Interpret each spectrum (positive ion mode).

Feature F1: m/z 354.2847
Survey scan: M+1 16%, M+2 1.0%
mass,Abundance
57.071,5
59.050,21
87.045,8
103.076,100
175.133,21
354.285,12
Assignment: Likely formula C17H36O6 ([M+NH4]+, ion C17H40NO6+). tR 969 s.
Assigned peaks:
354.285: C17H40NO6+ (precursor)
175.133: C9H19O3+
103.076: C5H11O2+
87.045: C4H7O2+
59.050: C3H7O+
57.071: C4H9+
Structure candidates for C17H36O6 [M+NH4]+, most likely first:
42% CCCCOCCOCCOCOCCOCCOCCCC
58% not listed

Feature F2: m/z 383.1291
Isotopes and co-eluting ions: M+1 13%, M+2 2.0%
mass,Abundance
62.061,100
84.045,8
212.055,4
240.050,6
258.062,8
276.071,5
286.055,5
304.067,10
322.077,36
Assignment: Unassigned. tR 1017 s.

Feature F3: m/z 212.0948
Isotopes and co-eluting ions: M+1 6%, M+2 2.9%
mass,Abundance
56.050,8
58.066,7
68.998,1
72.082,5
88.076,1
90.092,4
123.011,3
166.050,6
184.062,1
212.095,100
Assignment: The ion is C7H18NO4S+. tR 1021 s.
Assigned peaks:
212.095: C7H18NO4S+ (precursor)
123.011: C3H7O3S+ loss of C4H11NO
90.092: C4H12NO+
88.076: C4H10NO+
72.082: C4H10N+
68.998: C3HO2+
58.066: C3H8N+
56.050: C3H6N+
Structure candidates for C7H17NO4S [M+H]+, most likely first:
31% C[N+](C)(CCO)CCCS(=O)(=O)[O-]
7% CCN(CCO)CCCS(=O)(=O)O (in silico)
62% not listed

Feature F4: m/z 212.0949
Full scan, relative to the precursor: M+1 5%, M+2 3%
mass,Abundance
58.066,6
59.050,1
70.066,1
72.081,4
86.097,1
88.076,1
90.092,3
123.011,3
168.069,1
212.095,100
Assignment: The ion is C7H18NO4S+. tR 1175 s.
Assigned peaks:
212.095: C7H18NO4S+ (precursor)
168.069: C5H14NO3S+ loss of C2H4O
123.011: C3H7O3S+ loss of C4H11NO
90.092: C4H12NO+
88.076: C4H10NO+
86.097: C5H12N+
72.081: C4H10N+
70.066: C4H8N+
59.050: C3H7O+
58.066: C3H8N+
Structure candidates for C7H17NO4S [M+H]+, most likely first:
30% C[N+](C)(CCO)CCCS(=O)(=O)[O-]
70% not listed

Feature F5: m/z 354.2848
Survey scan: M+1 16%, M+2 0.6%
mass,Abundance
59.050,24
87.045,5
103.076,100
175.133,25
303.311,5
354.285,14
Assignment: Likely formula C17H36O6 ([M+NH4]+, ion C17H40NO6+). tR 1456 s.
Assigned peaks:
354.285: C17H40NO6+ (precursor)
175.133: C9H19O3+
103.076: C5H11O2+
87.045: C4H7O2+
59.050: C3H7O+
Structure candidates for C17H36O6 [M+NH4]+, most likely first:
42% CCCCOCCOCCOCOCCOCCOCCCC
58% not listed

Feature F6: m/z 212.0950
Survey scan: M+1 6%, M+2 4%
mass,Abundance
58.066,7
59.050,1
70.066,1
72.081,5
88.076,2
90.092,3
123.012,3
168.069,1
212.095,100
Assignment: The ion is C7H18NO4S+. tR 1716 s.
Assigned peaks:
212.095: C7H18NO4S+ (precursor)
168.069: C5H14NO3S+ loss of C2H4O
123.012: C3H7O3S+ loss of C4H11NO
90.092: C4H12NO+
88.076: C4H10NO+
72.081: C4H10N+
70.066: C4H8N+
59.050: C3H7O+
58.066: C3H8N+
Structure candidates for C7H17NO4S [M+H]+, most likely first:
30% C[N+](C)(CCO)CCCS(=O)(=O)[O-]
70% not listed

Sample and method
Species: Mus musculus
Mass spectrometer: Thermo Q Exactive HF hybrid Orbitrap
Preparation in this study: Retinas (six pooled per replicate) bead-homogenized, extracted with 80% methanol, dried, reconstituted in water; HILIC (SeQuant ZIC-pHILIC) LC-MS/MS on Q Exactive HF Orbitrap.
Study design: Neonatal mice were made hyperglycemic with streptozotocin to model phase I retinopathy of prematurity, and retinas at postnatal day 10 were compared with vehicle-injected controls. The study asks how hyperglycemia changes retinal amino acid and metabolite profiles.
Extract: 80% methanol
Material: Retina
Method: HILIC; SeQuant ZIC-pHILIC (150 x 2.1mm, 5um)
Strain: C57BL/6J
Treatment: vehicle (PBS)
Time: postnatal day 10
Health: normal control
Data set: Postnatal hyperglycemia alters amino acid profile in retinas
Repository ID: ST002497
